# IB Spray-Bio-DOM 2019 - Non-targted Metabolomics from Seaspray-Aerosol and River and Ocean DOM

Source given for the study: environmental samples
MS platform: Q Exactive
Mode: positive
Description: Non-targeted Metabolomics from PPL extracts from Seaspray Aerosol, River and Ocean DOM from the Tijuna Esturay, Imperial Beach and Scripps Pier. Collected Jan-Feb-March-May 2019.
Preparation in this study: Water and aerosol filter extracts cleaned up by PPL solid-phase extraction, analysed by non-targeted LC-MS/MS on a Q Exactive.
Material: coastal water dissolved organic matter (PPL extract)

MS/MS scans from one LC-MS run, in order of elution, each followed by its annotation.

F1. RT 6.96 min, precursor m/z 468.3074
Dominant (>30%): 110.0714 [C5H8N3+] 468.3079 [C24H42N3O6+ (precursor)]
Intermediate (5-30%): 156.0770 [C6H10N3O2+] 415.1548 422.3023 [C23H40N3O4+ (CH2O2 lost)]
Minor (<5%): 81.0700 [C6H9+] 83.0605 [C4H7N2+] 93.0699 [C7H9+] 95.0605 [C5H7N2+] 95.0856 [C7H11+] 107.0856 [C8H11+] 109.1013 [C8H13+] 112.0871 [C5H10N3+] 125.0964 [C8H13O+] 232.1910 [C12H26NO3+] 277.2164 [C18H29O2+]
Interpretation: The ion is C24H42N3O6+. Estimated probability 0.97.
Possible structures for C24H41N3O6 [M+H]+ (probability): O=C(O)CCCCCCCCCCCCCCCC(O)C(=O)NC(Cc1cnc[nH]1)C(=O)O (in silico), p=10% | CCCCCCCCC1OOC(CCCCCCCC(=O)NC(Cc2cnc[nH]2)C(=O)O)O1 (in silico), p=5% | not listed, p=85%

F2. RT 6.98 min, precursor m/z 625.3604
Dominant (>30%): 301.1548 [C17H21N2O3+] 343.1656 [C19H23N2O4+] 344.1735 [C19H24N2O4+•] 468.2498 [C26H34N3O5+] 593.3342 [C33H45N4O6+ (CH4O lost)]
Intermediate (5-30%): 126.0915 [C7H12NO+] 164.0708 [C9H10NO2+] 166.0863 [C9H12NO2+] 180.1022 [C10H14NO2+] 182.0814 [C9H12NO3+] 184.0968 [C9H14NO3+] 231.1136 [C13H15N2O2+] 285.1599 [C17H21N2O2+] 289.1552 [C16H21N2O3+] 329.1497 [C18H21N2O4+] 625.3680
Minor (<5%): 83.0858 [C6H11+] 150.0915 [C9H12NO+] 291.1696
Interpretation: C34H49N4O7+; most likely C34H48N4O7 as [M+H]+. No structure assigned. Estimated probability 0.95.

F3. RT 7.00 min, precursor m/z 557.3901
Dominant (>30%): 75.0444 [C3H7O2+] 97.0650 [C6H9O+] 99.0806 [C6H11O+] 113.0599 [C6H9O2+] 115.0755 [C6H11O2+] 117.0911 [C6H13O2+] 133.0861 173.1175 [C9H17O3+] 191.1280 [C9H19O4+]
Intermediate (5-30%): 85.0650 [C5H9O+] 87.0442 [C4H7O2+] 89.0599 [C4H9O2+] 91.0391 [C3H7O3+] 101.0598 [C5H9O2+] 103.0391 [C4H7O3+] 131.0709 [C6H11O3+] 175.1331 [C9H19O3+] 231.1592 [C12H23O4+] 249.1701 [C12H25O5+] 307.2123 [C15H31O6+]
Minor (<5%): 81.0701 [C6H9+] 95.0492 [C6H7O+] 103.0755 [C5H11O2+]
Interpretation: C27H57O11+; most likely C27H56O11 as [M+H]+. No structure assigned. Estimated probability 0.96.

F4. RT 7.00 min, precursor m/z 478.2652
Dominant (>30%): 87.0443 [C4H7O2+] 103.0391 [C4H7O3+] 121.0649 [C8H9O+] 165.0913 [C10H13O2+]
Intermediate (5-30%): 89.0599 [C4H9O2+] 93.0700 [C7H9+] 104.1072 131.0705 [C6H11O3+] 133.0862 135.0806 [C9H11O+] 147.0654 [C6H11O4+] 147.0806 [C10H11O+] 175.0968 [C8H15O4+] 209.1176 [C12H17O3+] 478.2724
Minor (<5%): 91.0543 [C7H7+] 95.0493 [C6H7O+] 149.0962 [C10H13O+] 179.1068 [C11H15O2+]
Interpretation: The ion is C22H40NO10+. Estimated probability 1.00.

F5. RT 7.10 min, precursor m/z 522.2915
Dominant (>30%): 87.0443 [C4H7O2+] 103.0392 [C4H7O3+] 121.0650 [C8H9O+] 165.0913 [C10H13O2+]
Intermediate (5-30%): 89.0599 [C4H9O2+] 93.0701 [C7H9+] 95.0493 [C6H7O+] 131.0705 [C6H11O3+] 133.0862 135.0806 [C9H11O+] 147.0655 [C6H11O4+] 147.0807 [C10H11O+] 175.0970 [C8H15O4+] 209.1175 [C12H17O3+]
Minor (<5%): 91.0544 [C7H7+] 103.0754 [C5H11O2+] 235.1162
Interpretation: C24H44NO11+; most likely C24H40O11 as [M+NH4]+. No structure assigned. Class: Phenol ethers. Estimated probability 0.99.
Possible structures for C24H40O11 [M+NH4]+ (probability): O=C(O)COCCOCCOCCOCCOCCOCCOCCOCCOc1ccccc1, p=27% | not listed, p=73%

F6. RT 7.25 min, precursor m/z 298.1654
Dominant (>30%): 129.0911 [C7H13O2+] 179.0341 221.1539 [C14H21O2+ (CH3NO3 lost)] 263.1282 [C15H19O4+ (H2O + NH3 lost)]
Intermediate (5-30%): 83.0857 [C6H11+] 111.0806 [C7H11O+] 118.0323 162.0551 [C9H8NO2+] 183.0555 217.1230 [C14H17O2+ (CH7NO3 lost)] 263.1625
Minor (<5%): 133.0650 [C9H9O+] 281.1750
Interpretation: C15H24NO5+; most likely C15H20O5 as [M+NH4]+. No structure assigned. Estimated probability 0.94.

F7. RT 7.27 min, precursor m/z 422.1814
Dominant (>30%): 313.1075 [C18H17O5+] 355.1183 [C20H19O6+ (CH9NO2 lost)]
Intermediate (5-30%): 271.0969 [C16H15O4+] 277.2167 281.0814 387.1440 [C21H23O7+ (H2O + NH3 lost)]
Minor (<5%): 81.0701 [C6H9+] 286.0271
Interpretation: C21H28NO8+; most likely C21H24O8 as [M+NH4]+. No structure assigned. Estimated probability 0.96.

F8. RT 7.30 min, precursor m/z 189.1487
Dominant (>30%): 75.0444 [C3H7O2+] 97.0649 [C6H9O+ (C4H12O2 lost)] 115.0755 [C6H11O2+ (C4H10O lost)] 115.1119 [C7H15O+ (C3H6O2 lost)] 148.0755
Intermediate (5-30%): 79.0545 [C6H7+] 81.0701 [C6H9+] 87.0806 [C5H11O+] 91.0544 [C7H7+ (C3H14O3 lost)] 95.0856 [C7H11+ (C3H10O3 lost)] 97.1013 [C7H13+ (C3H8O3 lost)] 100.0759 105.0700 [C8H9+ (C2H12O3 lost)] 107.0493 107.0857 [C8H11+ (C2H10O3 lost)] 119.0857 [C9H11+ (CH10O3 lost)] 129.0701 131.0857 133.1014 143.0857 145.1014 147.0806 147.1170 161.0962 161.1330 171.0805 171.1170 189.1476 [C10H21O3+ (precursor)]
Interpretation: C10H21O3+; most likely C10H20O3 as [M+H]+. No structure assigned. Estimated probability 0.94.

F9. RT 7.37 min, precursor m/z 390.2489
Dominant (>30%): 89.0599 [C4H9O2+] 133.0861 135.0806 [C9H11O+] 179.1070 [C11H15O2+]
Intermediate (5-30%): 105.0701 [C8H9+] 107.0857 [C8H11+] 109.0650 [C7H9O+] 161.0963 [C11H13O+] 177.1129 [C8H17O4+] 223.1330 373.2231 [C19H33O7+ (NH3 lost)]
Minor (<5%): 81.0702 [C6H9+] 87.0443 [C4H7O2+] 91.0544 [C7H7+] 95.0857 [C7H11+] 109.1012 [C8H13+] 121.1012 [C9H13+] 133.0652 [C9H9O+] 133.1007
Interpretation: C19H36NO7+; most likely C19H32O7 as [M+NH4]+. No structure assigned. Estimated probability 0.93.
Possible structures for C19H32O7 [M+NH4]+ (probability): Cc1ccc(OCCOCCOCCOCCOCCOCCO)cc1 (in silico), p=10% | Cc1cccc(OCCOCCOCCOCCOCCOCCO)c1 (in silico), p=3% | not listed, p=87%

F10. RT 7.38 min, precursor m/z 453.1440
Dominant (>30%): 207.0920 [C14H11N2+] 235.0982 [C14H11N4+]
Intermediate (5-30%): 131.0704 [C6H11O3+] 153.0701 [C12H9+] 178.0780 180.0810 [C13H10N+] 190.0654 [C14H8N+] 192.0679 201.0426 [C8H10ClN2O2+] 206.0842 [C14H10N2+•]
Interpretation: The ion is C22H22ClN6O3+. Estimated probability 0.93.

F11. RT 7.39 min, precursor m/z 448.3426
Dominant (>30%): 430.3324 [C27H44NO3+ (H2O lost)]
Intermediate (5-30%): 128.0707 [C6H10NO2+]
Interpretation: The ion is C27H46NO4+. Estimated probability 1.00.

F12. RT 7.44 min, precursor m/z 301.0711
Dominant (>30%): 301.0712 [C16H13O6+ (precursor)]
Intermediate (5-30%): 238.2168 256.2274 286.0476 [C15H10O6+•]
Minor (<5%): 81.0701 85.0286 [C4H5O2+] 93.0700 95.0857 98.0601 105.0701 [C8H9+] 107.0856 109.1013 119.0857 121.1014 133.1013 145.1013 159.1172 255.1381 257.1294 258.0525 [C14H10O5+•] 273.1500 283.1364 283.1716 283.2742 286.1311
Interpretation: The ion is C16H13O6+. Class: Flavonoids. Estimated probability 0.99.
